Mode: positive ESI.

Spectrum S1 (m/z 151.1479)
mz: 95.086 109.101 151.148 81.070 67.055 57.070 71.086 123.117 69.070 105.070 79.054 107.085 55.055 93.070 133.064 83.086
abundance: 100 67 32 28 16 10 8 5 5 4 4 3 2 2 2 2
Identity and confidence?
Ion formula C11H19+; adduct and structure open. Possibly formed in the source. RT = 8.6 min.
Fragment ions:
- 151.148 precursor
- 109.101 C8H13+ loss of C3H6
- 95.086 C7H11+ loss of C4H8
- 81.070 C6H9+ loss of C5H10
- 71.086 C5H11+ loss of C6H8
- 69.070 C5H9+ loss of C6H10
- 67.055 C5H7+ loss of C6H12
- 57.070 C4H9+ loss of C7H10

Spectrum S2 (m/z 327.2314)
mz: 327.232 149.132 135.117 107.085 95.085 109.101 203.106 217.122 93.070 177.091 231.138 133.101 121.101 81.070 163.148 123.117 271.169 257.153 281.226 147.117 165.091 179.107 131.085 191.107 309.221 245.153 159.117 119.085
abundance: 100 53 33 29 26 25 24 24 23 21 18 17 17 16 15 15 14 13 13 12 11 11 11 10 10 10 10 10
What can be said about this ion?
Ion formula C22H31O2+; adduct and structure open. RT = 8.6 min.
Fragment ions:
- 327.232 precursor
- 309.221 C22H29O+ loss of H2O
- 281.226 C21H29+ loss of CH2O2
- 271.169 C18H23O2+ loss of C4H8
- 257.153 C17H21O2+ loss of C5H10
- 245.153 C16H21O2+ loss of C6H10
- 231.138 C15H19O2+ loss of C7H12
- 217.122 C14H17O2+
- 203.106 C13H15O2+
- 191.107 C12H15O2+
- 179.107 C11H15O2+
- 177.091 C11H13O2+
- 165.091 C10H13O2+
- 163.148 C12H19+
- 159.117 C12H15+
- 149.132 C11H17+
- 147.117 C11H15+
- 131.085 C10H11+
- 119.085 C9H11+
- 109.101 C8H13+
- 107.085 C8H11+
- 95.085 C7H11+
- 93.070 C7H9+
- 81.070 C6H9+

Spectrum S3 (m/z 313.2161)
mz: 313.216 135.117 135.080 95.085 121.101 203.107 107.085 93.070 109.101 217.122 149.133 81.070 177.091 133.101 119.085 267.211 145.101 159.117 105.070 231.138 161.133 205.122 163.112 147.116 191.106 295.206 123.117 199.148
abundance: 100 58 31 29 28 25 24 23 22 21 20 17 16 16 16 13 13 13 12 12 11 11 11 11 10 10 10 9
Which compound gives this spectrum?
Ion formula C21H29O2+; adduct and structure open. RT = 8.6 min.
Fragment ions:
- 313.216 precursor
- 295.206 C21H27O+ loss of H2O
- 267.211 C20H27+ loss of CH2O2
- 231.138 C15H19O2+ loss of C6H10
- 217.122 C14H17O2+ loss of C7H12
- 205.122 C13H17O2+
- 203.107 C13H15O2+
- 199.148 C15H19+
- 191.106 C12H15O2+
- 177.091 C11H13O2+
- 163.112 C11H15O+
- 161.133 C12H17+
- 159.117 C12H15+
- 149.133 C11H17+
- 147.116 C11H15+
- 145.101 C11H13+
- 135.080 C9H11O+
- 119.085 C9H11+
- 109.101 C8H13+
- 107.085 C8H11+
- 105.070 C8H9+
- 95.085 C7H11+
- 93.070 C7H9+
- 81.070 C6H9+

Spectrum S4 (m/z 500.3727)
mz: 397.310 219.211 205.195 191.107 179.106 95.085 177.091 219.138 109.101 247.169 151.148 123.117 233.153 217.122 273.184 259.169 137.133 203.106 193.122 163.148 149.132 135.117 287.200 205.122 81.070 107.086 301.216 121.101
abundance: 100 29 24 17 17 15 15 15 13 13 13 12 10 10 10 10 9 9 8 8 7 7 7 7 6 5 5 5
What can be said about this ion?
Ion formula C31H50NO4+; adduct and structure open. RT = 8.6 min.
Fragment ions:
- 397.310 C27H41O2+
- 301.216 C20H29O2+
- 287.200 C19H27O2+
- 273.184 C18H25O2+
- 259.169 C17H23O2+
- 247.169 C16H23O2+
- 233.153 C15H21O2+
- 219.211 C16H27+
- 219.138 C14H19O2+
- 217.122 C14H17O2+
- 205.195 C15H25+
- 205.122 C13H17O2+
- 203.106 C13H15O2+
- 193.122 C12H17O2+
- 191.107 C12H15O2+
- 179.106 C11H15O2+
- 177.091 C11H13O2+
- 163.148 C12H19+
- 151.148 C11H19+
- 149.132 C11H17+
- 137.133 C10H17+
- 109.101 C8H13+
- 107.086 C8H11+
- 95.085 C7H11+
- 81.070 C6H9+

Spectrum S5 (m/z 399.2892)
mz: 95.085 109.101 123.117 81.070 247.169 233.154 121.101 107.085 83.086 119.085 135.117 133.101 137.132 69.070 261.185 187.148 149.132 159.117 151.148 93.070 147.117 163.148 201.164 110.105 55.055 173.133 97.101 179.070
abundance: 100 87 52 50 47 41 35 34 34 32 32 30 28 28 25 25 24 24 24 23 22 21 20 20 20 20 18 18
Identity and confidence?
Ion formula C26H39O3+; adduct and structure open. RT = 8.6 min.
Fragment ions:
- 261.185 C17H25O2+
- 247.169 C16H23O2+
- 233.154 C15H21O2+
- 201.164 C15H21+
- 187.148 C14H19+
- 179.070 C10H11O3+
- 173.133 C13H17+
- 163.148 C12H19+
- 159.117 C12H15+
- 151.148 C11H19+
- 149.132 C11H17+
- 147.117 C11H15+
- 137.132 C10H17+
- 119.085 C9H11+
- 109.101 C8H13+
- 107.085 C8H11+
- 97.101 C7H13+
- 95.085 C7H11+
- 93.070 C7H9+
- 83.086 C6H11+
- 81.070 C6H9+
- 69.070 C5H9+
- 55.055 C4H7+

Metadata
Source given for the study: environmental samples
MS platform: Q Exactive
Method: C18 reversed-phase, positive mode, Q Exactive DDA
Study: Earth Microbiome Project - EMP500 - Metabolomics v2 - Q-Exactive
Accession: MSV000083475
